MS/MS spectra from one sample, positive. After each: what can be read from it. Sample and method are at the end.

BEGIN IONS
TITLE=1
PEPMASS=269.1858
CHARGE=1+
94.0655 6 C6H8N+
100.1122 2
110.0968 3
114.0915 97 C6H12NO+
114.1277 4
115.0950 5
123.0918 10 C7H11N2+
136.0617 6
137.0661 2
138.0912 11 C8H12NO+
140.1068 2
156.1746 100 C10H22N+
157.1780 4
269.1855 71 C14H25N2O3+ precursor
END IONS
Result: Ion formula C14H25N2O3+; adduct and structure open. Estimated probability 0.96. It comes off at 76 s.

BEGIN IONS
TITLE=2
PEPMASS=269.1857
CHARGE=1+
94.0655 13 C6H8N+
95.0687 1
100.0758 1 C5H10NO+
110.0967 5 C7H12N+
112.0759 1
114.0915 17 C6H12NO+
114.1275 1
115.0949 1
120.0809 1 C8H10N+
123.0918 8 C7H11N2+
132.1019 2 C6H14NO2+
136.0617 1
138.0913 22 C8H12NO+
139.0947 2
156.1746 18 C10H22N+
164.1068 1 C10H14NO+
225.1594 2 C12H21N2O2+ loss of C2H4O
269.1856 100 C14H25N2O3+ precursor
END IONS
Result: Ion formula C14H25N2O3+; adduct and structure open. Estimated probability 0.96. It comes off at 70 s.

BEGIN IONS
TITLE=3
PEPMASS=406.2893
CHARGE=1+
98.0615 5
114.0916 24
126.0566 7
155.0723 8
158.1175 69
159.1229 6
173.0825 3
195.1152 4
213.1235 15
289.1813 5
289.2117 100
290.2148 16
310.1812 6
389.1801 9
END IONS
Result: Not annotated. It comes off at 70 s.

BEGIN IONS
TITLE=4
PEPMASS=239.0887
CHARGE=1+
89.0602 19 C4H9O2+
103.0392 9 C4H7O3+
103.0757 23 C5H11O2+
114.0915 15
117.0549 10 C5H9O3+
125.0153 9
133.0860 10 C6H13O3+
152.1089 7
153.0908 43 C9H13O2+ loss of CH3NaO3
188.9270 6
193.0999 10
194.9434 8
203.9114 11
215.9149 6
217.9619 7
223.1216 6
233.9218 11
239.0885 100 C10H16NaO5+ precursor
END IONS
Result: Ion formula C10H16NaO5+; adduct and structure open. Another ion of the same compound would help confirm this. Estimated probability 0.91. It comes off at 73 s.

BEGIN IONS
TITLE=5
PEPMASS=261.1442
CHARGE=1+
84.0449 38 C4H6NO+
86.0604 3 C4H8NO+
86.0969 100 C5H12N+
87.1001 7
100.0760 3
112.0759 3
114.0915 50
115.0948 4
130.0498 17 C5H8NO3+
132.1018 77 C6H14NO2+
133.1053 6
142.0498 5 C6H8NO3+
155.0699 3
158.1174 22
198.1122 20 C10H16NO3+ loss of CH5NO2
199.1156 3
244.1175 17 C11H18NO5+ loss of NH3
261.1438 20 C11H21N2O5+ precursor
END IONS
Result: [M+H]+ of C11H20N2O5. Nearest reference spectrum gamma-Glutamylleucine, CC(C)CC(NC(=O)CCC(N)C(=O)O)C(=O)O; the fit is partial, so an isomer is as likely. Class: Organic acids and derivatives > Carboxylic acids and derivatives. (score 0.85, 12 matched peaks). It comes off at 66 s.

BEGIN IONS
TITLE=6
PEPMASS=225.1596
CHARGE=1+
84.0812 4 C5H10N+
94.0655 2
98.0967 2
103.0756 2
114.0915 84 C6H12NO+
115.0948 7
138.0912 2
225.1595 100 C12H21N2O2+ precursor
END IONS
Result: C12H21N2O2+; most likely C12H20N2O2 as [M+H]+. No structure assigned. Estimated probability 0.97. It comes off at 66 s.

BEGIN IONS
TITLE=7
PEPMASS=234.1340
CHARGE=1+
88.0762 22
90.0563 19
100.0761 42
101.0602 12 C5H9O2+
111.0443 44 C6H7O2+
128.0706 100
129.0548 14 C6H9O3+
149.0728 11
155.0702 39
172.9523 10
173.0811 46 C8H13O4+ loss of C2H7NO
188.9274 10
190.1225 33
190.9625 9
193.9302 12
211.9408 18
217.1070 58 C10H17O5+ loss of NH3
234.1337 9 C10H20NO5+ precursor
END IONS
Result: Ion formula C10H20NO5+; adduct and structure open. Estimated probability 1.00. It comes off at 65 s.

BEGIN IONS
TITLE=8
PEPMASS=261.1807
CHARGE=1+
84.0449 15 C4H6NO+
86.0969 40 C5H12N+
87.1001 2
100.0760 6 C5H10NO+
112.0759 6 C6H10NO+
114.0915 100 C6H12NO+
115.0948 7
130.0499 7 C5H8NO3+
132.1018 32 C6H14NO2+
133.1054 2
155.0701 5
158.1174 46 C8H16NO2+
159.1209 5
174.1126 2
198.1122 8 C10H16NO3+ loss of C2H9NO
244.1173 6
261.1805 86 C12H25N2O4+ precursor
END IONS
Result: Ion formula C12H25N2O4+; adduct and structure open. Estimated probability 0.99. It comes off at 71 s.

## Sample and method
Species: Homo sapiens
Acquired on: Q Exactive
Study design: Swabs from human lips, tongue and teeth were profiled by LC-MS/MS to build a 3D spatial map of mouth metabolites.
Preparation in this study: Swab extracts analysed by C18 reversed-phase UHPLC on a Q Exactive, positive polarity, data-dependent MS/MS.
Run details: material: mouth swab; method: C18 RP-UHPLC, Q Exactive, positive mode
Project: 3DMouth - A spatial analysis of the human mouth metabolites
